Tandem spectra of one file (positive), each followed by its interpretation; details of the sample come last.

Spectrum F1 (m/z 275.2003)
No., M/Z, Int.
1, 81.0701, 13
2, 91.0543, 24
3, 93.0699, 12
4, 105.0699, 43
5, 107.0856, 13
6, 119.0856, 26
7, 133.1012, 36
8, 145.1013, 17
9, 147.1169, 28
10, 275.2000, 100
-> Peaks explained: 147.1169 C11H15+, 133.1012 C10H13+, 119.0856 C9H11+, 105.0699 C8H9+. Ion formula C18H27O2+; adduct and structure open. Class: Fatty Acyls. RT 542 s.

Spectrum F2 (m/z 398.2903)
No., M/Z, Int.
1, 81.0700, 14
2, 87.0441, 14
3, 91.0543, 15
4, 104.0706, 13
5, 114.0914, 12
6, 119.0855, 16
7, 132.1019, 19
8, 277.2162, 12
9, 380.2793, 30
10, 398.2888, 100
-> Tentative composition C22H40NO5+. RT 553 s.

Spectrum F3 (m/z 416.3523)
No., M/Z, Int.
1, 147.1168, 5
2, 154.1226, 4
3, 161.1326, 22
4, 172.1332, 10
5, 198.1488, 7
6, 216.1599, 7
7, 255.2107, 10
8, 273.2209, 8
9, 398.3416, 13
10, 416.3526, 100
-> Fragment formulas: 398.3416 C27H44NO+, 273.2209 C19H29O+, 255.2107 C19H27+, 161.1326 C12H17+. Formula C27H45NO2, ion [M+H]+. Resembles Tomatidine (CC1CCC2(NC1)OC1CC3C4CCC5CC(O)CCC5(C)C4CCC3(C)C1C2C) but not peak for peak; possibly an isomer. Compound class: Lipids and lipid-like molecules / Steroids and steroid derivatives. RT 537 s.

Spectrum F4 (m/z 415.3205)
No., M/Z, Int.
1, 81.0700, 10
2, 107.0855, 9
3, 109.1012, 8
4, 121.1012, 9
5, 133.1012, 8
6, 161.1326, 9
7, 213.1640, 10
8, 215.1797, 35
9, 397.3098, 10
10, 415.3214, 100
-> Ion formula C27H43O3+; adduct and structure open. RT 563 s.

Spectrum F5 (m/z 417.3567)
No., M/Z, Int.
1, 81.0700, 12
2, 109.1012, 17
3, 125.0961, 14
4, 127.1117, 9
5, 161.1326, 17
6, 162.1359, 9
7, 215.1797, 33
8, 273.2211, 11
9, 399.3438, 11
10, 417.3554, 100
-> Ion C24H49O5+; neutral C24H48O5, RDBE 1; structure open. RT 555 s.

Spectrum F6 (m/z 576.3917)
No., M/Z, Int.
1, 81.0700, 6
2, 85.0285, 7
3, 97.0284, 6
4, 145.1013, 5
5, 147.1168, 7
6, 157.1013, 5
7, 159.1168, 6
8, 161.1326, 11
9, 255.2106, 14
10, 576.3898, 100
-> Ion C33H54NO7+, likely [M+H]+ of C33H53NO7; structure open. Class: Steroids and steroid derivatives. RT 555 s.

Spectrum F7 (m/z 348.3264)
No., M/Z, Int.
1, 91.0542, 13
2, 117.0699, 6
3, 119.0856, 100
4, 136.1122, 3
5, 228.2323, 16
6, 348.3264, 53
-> Ion formula C23H42NO+; adduct and structure open. Class: Benzene and substituted derivatives. RT 561 s.

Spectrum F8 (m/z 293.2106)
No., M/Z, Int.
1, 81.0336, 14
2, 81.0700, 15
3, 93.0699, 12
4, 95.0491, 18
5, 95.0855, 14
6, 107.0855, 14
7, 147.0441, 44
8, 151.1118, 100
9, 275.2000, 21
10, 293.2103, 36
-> Assigned ions: 275.2000 C18H27O2+, 151.1118 C10H15O+, 147.0441 C9H7O2+, 95.0491 C6H7O+. Ion formula C18H29O3+; adduct and structure open. RT 578 s.

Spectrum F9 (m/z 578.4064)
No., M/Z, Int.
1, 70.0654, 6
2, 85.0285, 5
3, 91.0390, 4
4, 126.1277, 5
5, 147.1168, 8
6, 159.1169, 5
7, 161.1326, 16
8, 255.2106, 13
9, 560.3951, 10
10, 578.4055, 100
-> Ion C33H56NO7+, likely [M+H]+ of C33H55NO7; structure open. Class: Steroids and steroid derivatives. RT 559 s.
Chance of each structure for C33H55NO7 [M+H]+: CC1CCC2(NC1)OC1CC3C4CCC5CC(OC6OC(CO)C(O)C(O)C6O)CCC5(C)C4CCC3(C)C1C2C, p=0.46 | something else, p=0.54

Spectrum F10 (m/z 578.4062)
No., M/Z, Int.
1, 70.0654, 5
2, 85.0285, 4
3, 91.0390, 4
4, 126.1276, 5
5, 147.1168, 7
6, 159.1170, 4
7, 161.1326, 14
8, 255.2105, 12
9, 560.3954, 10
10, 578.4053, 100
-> Ion C33H56NO7+, likely [M+H]+ of C33H55NO7; structure open. Class: Steroids and steroid derivatives. RT 557 s.
Chance of each structure for C33H55NO7 [M+H]+: CC1CCC2(NC1)OC1CC3C4CCC5CC(OC6OC(CO)C(O)C(O)C6O)CCC5(C)C4CCC3(C)C1C2C, p=0.46 | something else, p=0.54

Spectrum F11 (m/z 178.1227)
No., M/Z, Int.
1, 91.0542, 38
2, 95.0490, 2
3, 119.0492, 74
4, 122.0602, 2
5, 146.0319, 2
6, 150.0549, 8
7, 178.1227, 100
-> Ion formula C11H16NO+; adduct and structure open. RT 578 s.
Chance of each structure for C11H16NO [M]+: [(E)-2-(4-hydroxyphenyl)ethenyl]-trimethylazanium, C[N+](C)(C)C=Cc1ccc(O)cc1, p=0.12 | trimethyl(phenacyl)azanium, C[N+](C)(C)CC(=O)c1ccccc1, p=0.10 | trimethyl-(4-methylbenzoyl)azanium, Cc1ccc(C(=O)[N+](C)(C)C)cc1, p=0.06 | (2-formylphenyl)methyl-trimethylazanium, C[N+](C)(C)Cc1ccccc1C=O, p=0.05 | something else, p=0.67

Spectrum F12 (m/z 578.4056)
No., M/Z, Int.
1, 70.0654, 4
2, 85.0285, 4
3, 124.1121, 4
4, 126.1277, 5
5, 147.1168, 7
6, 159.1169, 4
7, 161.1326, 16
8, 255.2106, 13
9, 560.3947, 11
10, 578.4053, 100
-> Ion formula C33H56NO7+; adduct and structure open. Class: Steroids and steroid derivatives. RT 540 s.

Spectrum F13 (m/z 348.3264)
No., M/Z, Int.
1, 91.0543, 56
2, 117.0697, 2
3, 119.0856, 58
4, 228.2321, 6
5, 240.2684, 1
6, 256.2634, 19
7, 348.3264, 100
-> Peaks explained: 256.2634 C16H34NO+, 119.0856 C9H11+, 91.0543 C7H7+. Ion formula C23H42NO+; adduct and structure open. Class: Benzene and substituted derivatives. RT 570 s.

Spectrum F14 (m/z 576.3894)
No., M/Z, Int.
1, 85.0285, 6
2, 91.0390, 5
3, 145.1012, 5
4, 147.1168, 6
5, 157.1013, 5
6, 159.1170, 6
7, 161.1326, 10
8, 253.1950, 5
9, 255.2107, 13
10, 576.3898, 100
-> Ion formula C33H54NO7+; adduct and structure open. RT 562 s.

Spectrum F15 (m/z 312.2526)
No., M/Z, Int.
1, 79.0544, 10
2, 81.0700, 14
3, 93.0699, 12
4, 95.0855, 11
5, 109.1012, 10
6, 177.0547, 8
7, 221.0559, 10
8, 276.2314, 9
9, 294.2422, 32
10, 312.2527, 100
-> Peaks explained: 294.2422 C18H32NO2+, 81.0700 C6H9+. Ion formula C18H34NO3+; adduct and structure open. RT 538 s.

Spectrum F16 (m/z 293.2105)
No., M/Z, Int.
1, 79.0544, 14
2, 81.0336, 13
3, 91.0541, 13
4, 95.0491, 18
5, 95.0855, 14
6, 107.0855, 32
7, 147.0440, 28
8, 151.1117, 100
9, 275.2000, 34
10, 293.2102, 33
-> Main product ions: 275.2000 C18H27O2+, 151.1117 C10H15O+, 147.0440 C9H7O2+, 107.0855 C8H11+, 95.0491 C6H7O+, 79.0544 C6H7+. Ion formula C18H29O3+; adduct and structure open. RT 550 s.

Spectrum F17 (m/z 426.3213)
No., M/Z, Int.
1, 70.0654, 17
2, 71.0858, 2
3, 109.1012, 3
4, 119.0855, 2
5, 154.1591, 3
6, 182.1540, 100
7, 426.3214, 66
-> Tentative composition C24H44NO5+. RT 562 s.

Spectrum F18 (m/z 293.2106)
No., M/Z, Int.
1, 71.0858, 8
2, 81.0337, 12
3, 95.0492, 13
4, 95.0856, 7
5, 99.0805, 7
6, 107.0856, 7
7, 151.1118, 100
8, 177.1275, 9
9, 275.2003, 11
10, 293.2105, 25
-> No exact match. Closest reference: FA 18:3;O ([M+H]+ 295.2268), shifted by -2.0157 (-H2). (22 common, 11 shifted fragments) Formula C18H28O3, [M+H]+. The scaffold is a hypothesis. RT 541 s.

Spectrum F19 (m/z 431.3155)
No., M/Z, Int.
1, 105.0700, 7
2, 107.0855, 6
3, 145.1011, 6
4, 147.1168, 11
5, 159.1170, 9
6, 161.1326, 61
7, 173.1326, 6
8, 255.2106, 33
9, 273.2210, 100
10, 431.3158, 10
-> Main product ions: 273.2210 C19H29O+, 255.2106 C19H27+, 161.1326 C12H17+. Ion formula C27H43O4+; adduct and structure open. Class: Steroids and steroid derivatives. RT 582 s.

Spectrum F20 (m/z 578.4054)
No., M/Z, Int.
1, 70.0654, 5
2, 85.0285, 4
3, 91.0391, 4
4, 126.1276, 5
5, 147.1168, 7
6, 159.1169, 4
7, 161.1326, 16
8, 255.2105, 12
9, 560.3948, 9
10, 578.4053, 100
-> Ion formula C33H56NO7+; adduct and structure open. RT 576 s.

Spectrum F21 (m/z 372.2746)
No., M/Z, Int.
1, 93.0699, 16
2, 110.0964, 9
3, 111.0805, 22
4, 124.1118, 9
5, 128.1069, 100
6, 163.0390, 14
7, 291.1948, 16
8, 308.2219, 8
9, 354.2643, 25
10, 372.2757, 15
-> Ion C20H38NO5+, likely [M+H]+ of C20H37NO5; structure open. RT 535 s.

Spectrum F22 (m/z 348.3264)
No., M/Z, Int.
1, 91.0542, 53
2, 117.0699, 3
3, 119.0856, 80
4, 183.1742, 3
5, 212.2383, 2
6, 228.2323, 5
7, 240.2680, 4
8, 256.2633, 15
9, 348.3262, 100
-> Ion formula C23H42NO+; adduct and structure open. Class: Benzene and substituted derivatives. RT 579 s.

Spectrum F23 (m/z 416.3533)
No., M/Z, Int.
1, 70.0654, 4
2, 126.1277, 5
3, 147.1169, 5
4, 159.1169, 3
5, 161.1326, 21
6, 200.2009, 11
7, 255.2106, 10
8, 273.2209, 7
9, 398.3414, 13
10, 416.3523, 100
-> Formula C27H45NO2, ion [M+H]+. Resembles Tomatidine (CC1CCC2(NC1)OC1CC3C4CCC5CC(O)CCC5(C)C4CCC3(C)C1C2C) but not peak for peak; possibly an isomer. (Lipids and lipid-like molecules / Steroids and steroid derivatives). RT 543 s.

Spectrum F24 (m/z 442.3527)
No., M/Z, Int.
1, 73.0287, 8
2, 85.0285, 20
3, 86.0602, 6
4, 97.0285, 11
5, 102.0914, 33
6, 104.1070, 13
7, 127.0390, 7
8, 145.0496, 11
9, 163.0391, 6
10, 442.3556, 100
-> No confident match or formula. RT 549 s.

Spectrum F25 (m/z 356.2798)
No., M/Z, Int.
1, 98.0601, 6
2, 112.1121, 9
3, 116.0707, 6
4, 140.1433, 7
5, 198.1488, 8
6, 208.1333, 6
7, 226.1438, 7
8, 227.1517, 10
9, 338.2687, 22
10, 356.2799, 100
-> Tentative composition C20H38NO4+. RT 540 s.

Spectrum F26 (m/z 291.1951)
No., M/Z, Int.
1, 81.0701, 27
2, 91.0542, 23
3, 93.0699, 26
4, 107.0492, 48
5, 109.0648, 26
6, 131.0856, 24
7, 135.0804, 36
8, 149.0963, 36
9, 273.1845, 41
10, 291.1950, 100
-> Assigned ions: 273.1845 C18H25O2+, 149.0963 C10H13O+, 107.0492 C7H7O+. Ion formula C18H27O3+; adduct and structure open. RT 570 s.

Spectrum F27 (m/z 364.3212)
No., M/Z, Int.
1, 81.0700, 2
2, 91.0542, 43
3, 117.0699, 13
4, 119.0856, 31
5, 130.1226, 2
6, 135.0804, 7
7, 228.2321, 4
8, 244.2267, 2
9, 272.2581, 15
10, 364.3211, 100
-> Ion formula C23H42NO2+; adduct and structure open. Class: Benzene and substituted derivatives. RT 540 s.

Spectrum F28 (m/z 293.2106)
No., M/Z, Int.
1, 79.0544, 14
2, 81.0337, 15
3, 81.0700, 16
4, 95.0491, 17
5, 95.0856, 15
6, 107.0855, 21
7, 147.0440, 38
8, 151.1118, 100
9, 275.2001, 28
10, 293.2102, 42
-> Ion formula C18H29O3+; adduct and structure open. RT 560 s.

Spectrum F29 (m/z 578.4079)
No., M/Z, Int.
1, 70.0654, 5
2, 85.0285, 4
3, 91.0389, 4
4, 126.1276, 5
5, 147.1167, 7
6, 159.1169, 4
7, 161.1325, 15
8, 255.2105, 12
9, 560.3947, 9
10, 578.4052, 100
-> Ion C33H56NO7+, likely [M+H]+ of C33H55NO7; structure open. Class: Steroids and steroid derivatives. RT 558 s.
Chance of each structure for C33H55NO7 [M+H]+: CC1CCC2(NC1)OC1CC3C4CCC5CC(OC6OC(CO)C(O)C(O)C6O)CCC5(C)C4CCC3(C)C1C2C, p=0.46 | something else, p=0.54

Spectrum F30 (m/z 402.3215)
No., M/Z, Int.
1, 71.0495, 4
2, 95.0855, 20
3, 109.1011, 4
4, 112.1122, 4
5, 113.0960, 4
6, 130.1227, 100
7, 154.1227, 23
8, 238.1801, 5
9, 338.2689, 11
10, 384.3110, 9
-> Ion C22H44NO5+, likely [M+H]+ of C22H43NO5; structure open. RT 569 s.

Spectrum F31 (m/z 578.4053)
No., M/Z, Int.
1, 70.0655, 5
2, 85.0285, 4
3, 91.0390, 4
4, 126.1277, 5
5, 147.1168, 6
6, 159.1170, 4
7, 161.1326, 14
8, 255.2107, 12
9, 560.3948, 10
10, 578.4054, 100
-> Ion formula C33H56NO7+; adduct and structure open. Class: Steroids and steroid derivatives. RT 567 s.

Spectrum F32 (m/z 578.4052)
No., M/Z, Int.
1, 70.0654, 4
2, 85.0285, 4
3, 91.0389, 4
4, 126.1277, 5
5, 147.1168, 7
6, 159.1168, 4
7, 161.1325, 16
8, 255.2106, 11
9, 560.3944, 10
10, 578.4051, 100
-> Fragment formulas: 560.3944 C33H54NO6+, 255.2106 C19H27+, 161.1325 C12H17+. Ion formula C33H56NO7+; adduct and structure open. Class: Steroids and steroid derivatives. RT 548 s.

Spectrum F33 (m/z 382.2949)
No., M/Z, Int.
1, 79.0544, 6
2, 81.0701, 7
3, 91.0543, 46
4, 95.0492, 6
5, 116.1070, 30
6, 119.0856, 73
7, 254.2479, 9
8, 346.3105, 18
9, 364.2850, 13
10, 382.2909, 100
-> Unassigned. RT 566 s.

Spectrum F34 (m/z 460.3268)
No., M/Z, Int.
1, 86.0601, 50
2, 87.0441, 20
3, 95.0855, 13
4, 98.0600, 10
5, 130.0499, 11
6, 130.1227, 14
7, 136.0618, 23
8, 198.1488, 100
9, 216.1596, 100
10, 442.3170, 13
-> Fragments: 216.1596 C11H22NO3+, 198.1488 C11H20NO2+, 86.0601 C4H8NO+. Tentative composition C24H46NO7+. RT 548 s.

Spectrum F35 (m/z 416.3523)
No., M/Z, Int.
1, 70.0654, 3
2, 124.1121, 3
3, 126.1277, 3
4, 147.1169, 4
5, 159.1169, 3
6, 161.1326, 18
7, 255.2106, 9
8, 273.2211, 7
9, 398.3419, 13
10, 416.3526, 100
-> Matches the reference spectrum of Tomatidine. Formula C27H45NO2, ion [M+H]+, structure CC1CCC2(NC1)OC1CC3C4CCC5CC(O)CCC5(C)C4CCC3(C)C1C2C. (Lipids and lipid-like molecules > Steroids and steroid derivatives). RT 564 s.

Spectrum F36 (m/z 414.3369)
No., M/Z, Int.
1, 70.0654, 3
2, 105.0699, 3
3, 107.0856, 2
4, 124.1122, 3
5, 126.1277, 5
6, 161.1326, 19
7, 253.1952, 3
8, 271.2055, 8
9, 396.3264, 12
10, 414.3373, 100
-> Ion C27H44NO2+, likely [M+H]+ of C27H43NO2; structure open. Class: Steroids and steroid derivatives. RT 566 s.

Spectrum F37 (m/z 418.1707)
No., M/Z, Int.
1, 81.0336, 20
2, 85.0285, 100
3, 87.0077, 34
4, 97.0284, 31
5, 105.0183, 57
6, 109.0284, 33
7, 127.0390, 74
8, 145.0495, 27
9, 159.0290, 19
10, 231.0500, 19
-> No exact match. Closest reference: a known compound, Cc1cc(OC2OC(COC(=O)CC(=O)O)C(O)C(O)C2O)c(C(C)C)cc1O ([M+NH4]+ 432.1864), shifted by -14.0157 (-CH2). (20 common, 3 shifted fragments) Ion C18H28NO10+, neutral C18H24O10. Most simply one CH2 fewer (demethylated form or lower homolog), position undetermined. The scaffold is a hypothesis. RT 581 s.

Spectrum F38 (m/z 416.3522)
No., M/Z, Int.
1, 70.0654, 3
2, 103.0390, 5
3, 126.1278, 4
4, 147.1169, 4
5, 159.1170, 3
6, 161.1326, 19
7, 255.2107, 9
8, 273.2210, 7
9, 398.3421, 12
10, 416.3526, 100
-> Neutral formula C27H45NO2 ([M+H]+); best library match Tomatidine, SMILES CC1CCC2(NC1)OC1CC3C4CCC5CC(O)CCC5(C)C4CCC3(C)C1C2C. Belongs to Lipids and lipid-like molecules / Steroids and steroid derivatives. RT 556 s.

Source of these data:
Source given for the study: Solanum lycopersicum
MS platform: Q Exactive
Extract: methanol-water (1:1)
Method: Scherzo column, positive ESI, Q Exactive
Study: Tomato Endophyte Positive Mode
MassIVE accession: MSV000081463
